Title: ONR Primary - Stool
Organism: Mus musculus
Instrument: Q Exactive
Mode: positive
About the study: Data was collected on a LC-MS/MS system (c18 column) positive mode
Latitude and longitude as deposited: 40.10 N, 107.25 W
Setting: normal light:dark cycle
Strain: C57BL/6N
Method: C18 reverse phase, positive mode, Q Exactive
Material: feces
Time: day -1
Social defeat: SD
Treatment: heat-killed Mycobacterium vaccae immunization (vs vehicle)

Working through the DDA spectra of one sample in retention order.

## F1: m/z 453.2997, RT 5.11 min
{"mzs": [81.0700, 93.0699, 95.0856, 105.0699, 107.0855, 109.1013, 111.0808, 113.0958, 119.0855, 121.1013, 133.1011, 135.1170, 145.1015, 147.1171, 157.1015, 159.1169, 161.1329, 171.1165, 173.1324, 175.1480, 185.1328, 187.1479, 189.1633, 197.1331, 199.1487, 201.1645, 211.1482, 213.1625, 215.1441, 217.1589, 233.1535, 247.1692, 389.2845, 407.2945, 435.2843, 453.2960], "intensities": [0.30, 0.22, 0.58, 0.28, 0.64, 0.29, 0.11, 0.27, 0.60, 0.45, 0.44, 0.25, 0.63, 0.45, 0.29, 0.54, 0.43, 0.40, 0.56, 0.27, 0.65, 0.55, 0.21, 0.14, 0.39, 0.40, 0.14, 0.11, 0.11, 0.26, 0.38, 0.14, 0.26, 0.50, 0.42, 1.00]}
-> Not annotated.

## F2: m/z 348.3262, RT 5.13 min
{"mzs": [58.0656, 60.0478, 91.0543, 256.2282, 256.2636, 348.3265], "intensities": [0.21, 0.02, 0.56, 0.04, 0.24, 1.00], "label": ["C3H8N+", "", "C7H7+", "", "C16H34NO+ (loss of C7H8)", "precursor"]}
-> Composition C23H42NO+; not identified further.

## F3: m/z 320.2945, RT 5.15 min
{"mzs": [55.0547, 57.0703, 69.0702, 80.0497, 81.0699, 83.0855, 107.0851, 159.1179, 320.2944], "intensities": [0.02, 0.01, 0.04, 0.24, 0.01, 0.01, 0.01, 0.01, 1.00], "label": ["C4H7+", "C4H9+", "C5H9+", "C5H6N+", "", "", "", "", "precursor"]}
-> Likely formula C21H38NO ([M]+, ion C21H38NO+).
Chance of each structure for C21H38NO [M]+: 16-pyridin-1-ium-1-ylhexadecan-1-ol, OCCCCCCCCCCCCCCCC[n+]1ccccc1: 0.16; none of these: 0.84

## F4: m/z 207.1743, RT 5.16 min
{"mzs": [55.0548, 57.0704, 67.0547, 69.0703, 71.0495, 79.0546, 81.0702, 83.0857, 85.0650, 91.0543, 93.0699, 95.0856, 97.0649, 105.0702, 107.0856, 109.1014, 111.0809, 119.0856, 121.1012, 123.0808, 123.1168, 133.1013, 135.1172, 137.0962, 147.0447, 147.1172, 149.1326, 161.1326, 162.0550, 163.1482, 164.0472, 179.0705, 189.1640, 190.1677, 203.0592, 207.1747], "intensities": [0.03, 0.03, 0.16, 0.03, 0.03, 0.08, 0.27, 0.04, 0.04, 0.08, 0.12, 0.33, 0.03, 0.13, 0.20, 0.23, 0.03, 0.24, 0.15, 0.04, 0.11, 0.33, 0.09, 0.04, 0.03, 0.28, 0.12, 0.22, 0.16, 0.14, 0.02, 0.02, 0.68, 0.03, 0.03, 1.00], "label": ["C4H7+", "C4H9+", "C5H7+", "C5H9+", "C4H7O+", "C6H7+", "C6H9+", "C6H11+", "C5H9O+", "C7H7+", "C7H9+", "C7H11+", "C6H9O+", "C8H9+", "C8H11+", "C8H13+ (loss of C6H10O)", "C7H11O+ (loss of C7H12)", "C9H11+ (loss of C5H12O)", "C9H13+ (loss of C5H10O)", "C8H11O+ (loss of C6H12)", "C9H15+ (loss of C5H8O)", "C10H13+ (loss of C4H10O)", "C10H15+ (loss of C4H8O)", "C9H13O+ (loss of C5H10)", "", "C11H15+ (loss of C3H8O)", "C11H17+ (loss of C3H6O)", "C12H17+ (loss of C2H6O)", "", "C12H19+ (loss of C2H4O)", "", "", "C14H21+ (loss of H2O)", "", "", "precursor"]}
-> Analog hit: b-Caryophyllene oxide | C=C1CCC2OC2(C)CCC2C1CC2(C)C | [M+H]+ | delta -14.0157 | -CH2. Likely C14H22O, observed as [M+H]+. Most simply one CH2 fewer (demethylated form or lower homolog), position undetermined. Treat the relationship as a lead only.

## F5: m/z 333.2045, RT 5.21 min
{"mzs": [62.9314, 67.0549, 81.0702, 93.0697, 95.0857, 107.0855, 109.1017, 113.8776, 119.0858, 121.1009, 123.0802, 133.1015, 135.0810, 135.1169, 147.1177, 149.1326, 153.0906, 159.1167, 165.0916, 179.1071, 187.1127, 205.1225, 241.1951, 269.1896, 287.2009, 297.1854, 309.6689, 315.1954, 333.2049], "intensities": [0.02, 0.02, 0.03, 0.07, 0.10, 0.11, 0.06, 0.02, 0.03, 0.06, 0.02, 0.04, 0.05, 0.14, 0.03, 0.34, 0.05, 0.06, 0.04, 0.03, 0.03, 0.04, 0.12, 0.27, 0.45, 0.25, 0.03, 0.24, 1.00], "label": ["", "", "C6H9+", "", "C7H11+", "C8H11+", "C8H13+", "", "C9H11+", "C9H13+", "C8H11O+", "C10H13+", "C9H11O+", "C10H15+", "C11H15+", "C11H17+", "C9H13O2+", "C12H15+", "", "C11H15O2+", "C13H15O+", "C13H17O2+", "C18H25+ (loss of C2H4O4)", "C19H25O+ (loss of CH2O2 + H2O)", "C19H27O2+ (loss of CH2O2)", "C20H25O2+ (loss of 2 H2O)", "", "C20H27O3+ (loss of H2O)", "precursor"]}
-> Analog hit: Steviol | C=C1CC23CCC4C(C)(C(=O)O)CCCC4(C)C2CCC1(O)C3 | [M+H]+ | delta +13.9793 | +O -H2. So [M+H]+ of C20H28O4. The scaffold is a hypothesis.

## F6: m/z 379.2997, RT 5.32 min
{"mzs": [69.0705, 81.0701, 95.0857, 105.0000, 109.1011, 159.1168, 209.1321, 237.1616, 249.1639, 250.1719, 253.1591, 267.1743, 288.0204, 299.0452, 361.2903, 379.2995], "intensities": [0.08, 0.13, 0.12, 0.06, 0.10, 0.08, 0.11, 0.07, 0.31, 0.27, 0.12, 0.58, 0.07, 0.07, 0.43, 1.00], "label": ["C5H9+", "C6H9+", "C7H11+", "", "C8H13+", "C12H15+", "C16H17+", "", "C19H21+", "C19H22+•", "C18H21O+", "C19H23O+", "", "", "C27H37+ (loss of H2O)", "precursor"]}
-> Composition C27H39O+; not identified further. Class: Steroids and steroid derivatives.

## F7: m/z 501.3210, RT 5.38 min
{"mzs": [55.0548, 81.0701, 95.0856, 105.0698, 107.0857, 109.1014, 119.0857, 121.1014, 131.0856, 133.1015, 135.1171, 145.1011, 147.1167, 149.0964, 159.1166, 161.0958, 161.1325, 171.1172, 173.1330, 175.1484, 183.1173, 185.1324, 187.1484, 199.1482, 201.1637, 213.1639, 217.1590, 219.1375, 221.1541, 231.1378, 233.1536, 245.1534, 419.2975, 437.3058, 455.3164, 483.3122], "intensities": [0.26, 0.13, 0.32, 0.15, 0.31, 0.13, 0.28, 0.14, 0.13, 0.13, 0.23, 0.34, 0.14, 0.92, 0.15, 0.11, 0.23, 0.14, 0.28, 1.00, 0.13, 0.36, 0.40, 0.37, 0.15, 0.09, 0.15, 0.09, 0.10, 0.09, 0.32, 0.10, 0.31, 0.37, 0.58, 0.33], "label": ["C4H7+", "C6H9+", "C7H11+", "C8H9+", "C8H11+", "C8H13+", "C9H11+", "C9H13+", "C10H11+", "C10H13+", "C10H15+", "C11H13+", "C11H15+", "C10H13O+", "C12H15+", "C11H13O+", "C12H17+", "C13H15+", "C13H17+", "C13H19+", "C14H15+", "C14H17+", "C14H19+", "C15H19+", "C15H21+", "C16H21+", "C15H21O+", "C14H19O2+", "C14H21O2+", "C15H19O2+", "C15H21O2+", "C16H21O2+", "", "C29H41O3+ (loss of CH2O2 + H2O)", "C29H43O4+ (loss of CH2O2)", "C30H43O5+ (loss of H2O)"]}
-> Composition C30H45O6+; not identified further.

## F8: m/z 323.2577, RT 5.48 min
{"mzs": [56.9855, 57.0703, 67.0975, 69.0703, 81.0700, 83.0859, 93.0700, 95.0855, 97.0649, 97.1012, 105.0700, 107.0857, 109.1013, 119.0858, 121.1014, 123.1173, 125.0602, 133.1017, 135.1172, 137.0961, 137.1329, 149.1327, 155.1060, 161.0970, 165.0912, 167.1429, 175.1118, 189.1648, 191.1800, 193.1225, 269.2261, 287.2374, 305.2480, 323.2588], "intensities": [0.05, 0.12, 0.05, 0.38, 0.40, 0.45, 0.32, 0.66, 0.06, 0.22, 0.05, 0.28, 0.48, 0.11, 0.26, 0.11, 0.09, 0.09, 0.13, 0.78, 0.08, 0.46, 0.09, 0.09, 0.37, 0.09, 0.11, 0.09, 0.09, 0.22, 0.14, 0.24, 0.47, 1.00], "label": ["", "", "", "", "C6H9+", "C6H11+", "C7H9+", "C7H11+", "C6H9O+", "C7H13+", "C8H9+", "C8H11+", "C8H13+", "C9H11+", "C9H13+", "C9H15+", "C7H9O2+", "C10H13+", "C10H15+", "C9H13O+", "C10H17+", "C11H17+", "", "C11H13O+", "C10H13O2+", "", "C12H15O+", "C14H21+", "C14H23+", "", "", "C20H31O+ (loss of 2 H2O)", "C20H33O2+ (loss of H2O)", "precursor"]}
-> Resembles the [M+H]+ spectrum of FA 20:2 (m/z 309.2788); the precursor differs by +O -H2. Likely C20H34O3, observed as [M+H]+. The formula is firmer than the structure.

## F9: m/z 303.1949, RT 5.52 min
{"mzs": [67.0547, 81.0701, 93.0699, 95.0856, 105.0699, 107.0855, 119.0858, 121.1012, 123.1171, 124.0759, 131.0857, 133.1009, 135.1167, 137.0963, 139.1120, 143.0853, 145.1016, 147.1174, 149.0960, 149.1324, 161.1328, 163.1121, 165.0919, 167.1067, 175.1122, 180.1018, 183.1162, 197.1321, 213.1639, 215.1806, 223.2526, 239.1798, 257.1905, 282.7926, 285.1863, 303.1965], "intensities": [0.03, 0.06, 0.04, 0.16, 0.05, 0.09, 0.02, 0.33, 0.03, 0.05, 0.10, 0.10, 0.10, 0.29, 0.10, 0.04, 0.03, 0.05, 0.09, 0.03, 0.03, 0.05, 0.03, 0.03, 0.05, 0.26, 0.03, 0.03, 0.03, 0.03, 0.02, 0.04, 0.35, 0.02, 0.04, 1.00], "label": ["C5H7+", "C6H9+", "C7H9+", "C7H11+", "C8H9+", "C8H11+", "C9H11+", "C9H13+", "C9H15+", "", "C10H11+", "C10H13+", "C10H15+", "C9H13O+", "C9H15O+", "C11H11+", "C11H13+", "C11H15+", "C10H13O+", "C11H17+", "C12H17+", "C11H15O+", "C10H13O2+", "C10H15O2+", "C12H15O+", "", "C14H15+", "C15H17+", "C16H21+ (loss of C3H6O3)", "C16H23+ (loss of C3H4O3)", "", "C18H23+ (loss of CH2O2 + H2O)", "C18H25O+ (loss of CH2O2)", "", "C19H25O2+ (loss of H2O)", "precursor"]}
-> Likely formula C19H26O3 ([M+H]+, ion C19H27O3+).
Chance of each structure for C19H26O3 [M+H]+: CC1(C(=O)O)CCCC2(C)C3=CCC4CC3(CCC12)CC4=O: 0.13; CC12CCCC3(COC1=O)C1CCC4CC1(CCC23)CC4=O: 0.10; CC12CCCC3(OC1=O)C2CCC12CC(=O)C(CCC13C)C2: 0.05; none of these: 0.72

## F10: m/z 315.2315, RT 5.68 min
{"mzs": [67.0546, 81.0702, 82.9903, 93.0701, 95.0857, 105.0699, 107.0858, 109.1010, 113.8837, 119.0859, 121.1014, 133.1013, 135.0806, 145.1014, 147.1169, 149.0960, 149.1330, 151.0752, 157.1013, 159.1175, 161.1329, 173.1332, 175.1490, 177.1285, 187.1115, 189.1285, 195.1174, 229.9290, 269.1915, 297.1885, 297.2209, 315.2323], "intensities": [0.04, 0.08, 0.04, 0.08, 0.09, 0.06, 0.18, 0.07, 0.05, 0.06, 0.10, 0.10, 0.31, 0.09, 0.22, 0.07, 0.08, 0.09, 0.05, 0.10, 0.07, 0.07, 0.08, 0.05, 0.21, 0.05, 0.04, 0.04, 0.07, 0.06, 0.20, 1.00], "label": ["C5H7+", "C6H9+", "", "C7H9+", "C7H11+", "C8H9+", "C8H11+", "C8H13+", "", "C9H11+", "C9H13+", "C10H13+", "C9H11O+", "C11H13+", "C11H15+", "C10H13O+", "C11H17+", "C9H11O2+", "C12H13+", "C12H15+", "C12H17+", "C13H17+", "C13H19+", "C12H17O+", "C13H15O+", "C13H17O+", "", "", "", "", "C21H29O+ (loss of H2O)", "precursor"]}
-> Composition C21H31O2+; not identified further.
Chance of each structure for C21H30O2 [M+H]+: CC12CCC3C(CCC4CCCCC43C)C1=CC=C2C(=O)CO: 0.09; 16-Dehydropregnenolone, CC(=O)C1=CCC2C3CC=C4CC(O)CCC4(C)C3CCC12C: 0.06; none of these: 0.85

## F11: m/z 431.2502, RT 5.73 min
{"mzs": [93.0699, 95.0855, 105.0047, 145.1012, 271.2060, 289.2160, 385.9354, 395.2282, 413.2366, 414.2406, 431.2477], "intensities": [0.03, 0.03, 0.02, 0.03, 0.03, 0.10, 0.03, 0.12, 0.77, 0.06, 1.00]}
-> Unknown.

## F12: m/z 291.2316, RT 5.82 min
{"mzs": [55.0547, 67.0547, 79.0544, 81.0700, 83.0856, 91.0542, 93.0699, 95.0857, 107.0857, 109.1014, 117.0700, 119.0860, 121.1012, 122.1047, 123.0800, 131.0856, 133.1011, 135.1169, 145.1012, 147.1170, 149.0966, 149.1326, 159.1167, 161.1329, 163.1120, 163.1481, 175.1480, 177.1272, 241.1949, 259.2061, 273.1866, 291.2318], "intensities": [0.03, 0.21, 0.20, 0.18, 0.02, 0.06, 0.32, 0.13, 0.24, 0.08, 0.03, 0.02, 1.00, 0.02, 0.02, 0.03, 0.03, 0.62, 0.02, 0.03, 0.02, 0.15, 0.06, 0.02, 0.09, 0.03, 0.02, 0.08, 0.03, 0.10, 0.02, 0.73], "label": ["C4H7+", "C5H7+", "C6H7+", "C6H9+", "C6H11+", "C7H7+", "C7H9+", "C7H11+", "C8H11+", "C8H13+", "C9H9+", "C9H11+", "C9H13+", "", "C8H11O+", "C10H11+", "C10H13+", "C10H15+", "C11H13+", "C11H15+", "C10H13O+", "C11H17+", "C12H15+", "C12H17+", "C11H15O+", "C12H19+", "C13H19+", "", "", "", "", "precursor"]}
-> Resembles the [M+H-H2O]+ spectrum of FA 18:3;O (m/z 277.2162); the precursor differs by +CH2. Ion formula C19H31O2+. Likely change: one more CH2 (methylated form or homolog). The formula is firmer than the structure.

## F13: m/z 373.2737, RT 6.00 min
{"mzs": [57.9398, 74.9462, 95.0856, 135.1173, 149.0963, 175.1125, 189.1278, 203.1439, 334.1033, 352.6505, 355.2630, 373.2739], "intensities": [0.04, 0.05, 0.05, 0.05, 1.00, 0.09, 0.20, 0.08, 0.07, 0.05, 0.22, 0.07], "label": ["", "", "C7H11+", "C10H15+", "C10H13O+", "C12H15O+", "C13H17O+", "C14H19O+", "", "", "C24H35O2+ (loss of H2O)", "precursor"]}
-> Composition C24H37O3+; not identified further.

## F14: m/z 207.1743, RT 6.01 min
{"mzs": [55.0549, 57.0339, 67.0545, 69.0702, 81.0701, 83.0860, 85.0648, 91.0541, 93.0648, 93.0701, 95.0857, 97.0651, 105.0702, 107.0859, 109.1014, 111.0812, 115.9643, 119.0858, 121.1013, 123.1169, 125.0969, 133.1013, 135.1172, 147.1169, 149.1329, 161.1328, 163.1484, 189.1640, 193.1464, 207.1746], "intensities": [0.03, 0.03, 0.08, 0.04, 0.30, 0.04, 0.03, 0.04, 0.04, 0.16, 0.42, 0.12, 0.04, 0.25, 0.29, 0.04, 0.05, 0.23, 0.22, 0.13, 0.05, 0.39, 0.05, 0.28, 0.15, 0.07, 0.14, 0.76, 0.03, 1.00], "label": ["C4H7+", "C3H5O+", "C5H7+", "C5H9+", "C6H9+", "C6H11+", "C5H9O+", "C7H7+", "", "C7H9+", "C7H11+", "C6H9O+", "C8H9+", "C8H11+", "C8H13+ (loss of C6H10O)", "C7H11O+ (loss of C7H12)", "", "C9H11+ (loss of C5H12O)", "C9H13+ (loss of C5H10O)", "C9H15+ (loss of C5H8O)", "C8H13O+ (loss of C6H10)", "C10H13+ (loss of C4H10O)", "C10H15+ (loss of C4H8O)", "C11H15+ (loss of C3H8O)", "C11H17+ (loss of C3H6O)", "C12H17+ (loss of C2H6O)", "C12H19+ (loss of C2H4O)", "C14H21+ (loss of H2O)", "", "precursor"]}
-> Level 3: related to the [M+H-2H2O]+ ion of 12-Hydroxy lauric acid, O=C(O)CCCCCCCCCCCO, with +C2H2 (+26.0157 Da). That gives C14H23O+. Most simply C2H2 more (two carbons and a double bond), position undetermined. The formula is firmer than the structure.

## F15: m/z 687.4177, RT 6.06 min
{"mzs": [86.0966, 116.0707, 142.0868, 168.1388, 186.1491, 196.1333, 214.1440, 226.1064, 244.1173, 559.3735], "intensities": [0.84, 0.13, 0.07, 0.02, 0.28, 1.00, 0.60, 0.02, 0.14, 0.02], "label": ["C5H12N+", "C5H10NO2+", "C7H12NO2+", "", "C10H20NO2+", "C11H18NO2+", "C11H20NO3+", "", "C11H18NO5+", ""]}
-> Likely formula C33H55N3O11 ([M+NH4]+, ion C33H59N4O11+).
Chance of each structure for C33H55N3O11 [M+NH4]+: CC(C)C1OC(=O)C(C(C)C)N(C)C(=O)C(C(C)C)OC(=O)C(C(C)C(=O)O)N(C)C(=O)C(C(C)C)OC(=O)C(C(C)C)N(C)C1=O (in silico): 0.20; CC(C)C1OC(=O)C(C(C)C)N(C)C(=O)C(C(C)C)OC(=O)C(C(C)C)N(C)C(=O)C(C(C)C(=O)O)OC(=O)C(C(C)C)N(C)C1=O (in silico): 0.03; none of these: 0.77

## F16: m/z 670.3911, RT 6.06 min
{"mzs": [86.0966, 116.0705, 136.1574, 142.0864, 170.9651, 186.1494, 196.1334, 197.1373, 214.1442, 244.1180, 397.4106, 513.1758], "intensities": [0.94, 0.14, 0.04, 0.05, 0.03, 0.30, 1.00, 0.04, 0.49, 0.16, 0.04, 0.04], "label": ["C5H12N+", "C5H10NO2+", "", "C7H12NO2+", "", "C10H20NO2+", "C11H18NO2+", "", "C11H20NO3+", "C11H18NO5+", "", ""]}
-> Likely formula C33H55N3O11 ([M+H]+, ion C33H56N3O11+).
Chance of each structure for C33H55N3O11 [M+H]+: CC(C)C1OC(=O)C(C(C)C)N(C)C(=O)C(C(C)C)OC(=O)C(C(C)C(=O)O)N(C)C(=O)C(C(C)C)OC(=O)C(C(C)C)N(C)C1=O (in silico): 0.18; none of these: 0.82

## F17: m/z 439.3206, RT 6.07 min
{"mzs": [81.0701, 93.0698, 95.0856, 105.0704, 107.0856, 109.1012, 119.0857, 121.1012, 131.0856, 133.1015, 145.1013, 147.1171, 149.1332, 157.1013, 159.1170, 161.1326, 163.1484, 171.1170, 173.1329, 175.1483, 177.1639, 185.1328, 187.1485, 189.1639, 193.1594, 199.1477, 201.1636, 207.1383, 215.1793, 219.1380, 227.1792, 231.1383, 233.1538, 245.1537, 421.3098, 439.3214], "intensities": [0.26, 0.17, 0.41, 0.21, 0.40, 0.31, 0.49, 0.41, 0.17, 0.28, 0.52, 0.31, 0.23, 0.19, 0.47, 0.48, 0.23, 0.18, 0.37, 0.59, 0.21, 0.67, 0.87, 0.32, 0.29, 0.36, 0.40, 0.18, 0.20, 0.17, 0.17, 0.66, 0.75, 0.21, 0.24, 1.00], "label": ["C6H9+", "C7H9+", "C7H11+", "C8H9+", "C8H11+", "C8H13+", "C9H11+", "C9H13+", "C10H11+", "C10H13+", "C11H13+", "C11H15+", "C11H17+", "C12H13+", "C12H15+", "C12H17+", "C12H19+", "C13H15+", "C13H17+", "C13H19+", "C13H21+", "C14H17+", "C14H19+", "C14H21+", "C13H21O+", "C15H19+", "C15H21+", "", "C16H23+", "", "", "C15H19O2+", "", "", "", "precursor"]}
-> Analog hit: 3-Hydroxy-11-ursen-28,13-olide | CC1CCC23CCC4(C)C5(C)CCC6C(C)(C)C(O)CCC6(C)C5C=CC4(OC2=O)C3C1C | [M+H-H2O]+ | delta +1.9793 | +O -CH2. That gives C29H43O3+. The link is tentative.

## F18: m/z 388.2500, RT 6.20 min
{"mzs": [60.0594, 81.0701, 95.0854, 109.1014, 126.0221, 175.1492, 210.0795, 245.2257, 263.2386, 265.1333, 388.2536], "intensities": [0.02, 0.14, 0.14, 0.05, 1.00, 0.03, 0.03, 0.03, 0.05, 0.04, 0.04], "label": ["", "C6H9+", "C7H11+", "C8H13+", "C2H8NO3S+", "C13H19+", "", "C18H29+", "", "", "precursor"]}
-> Tentative: FA 18:2 amide of taurine (C20H37NO4S, [M+H]+).
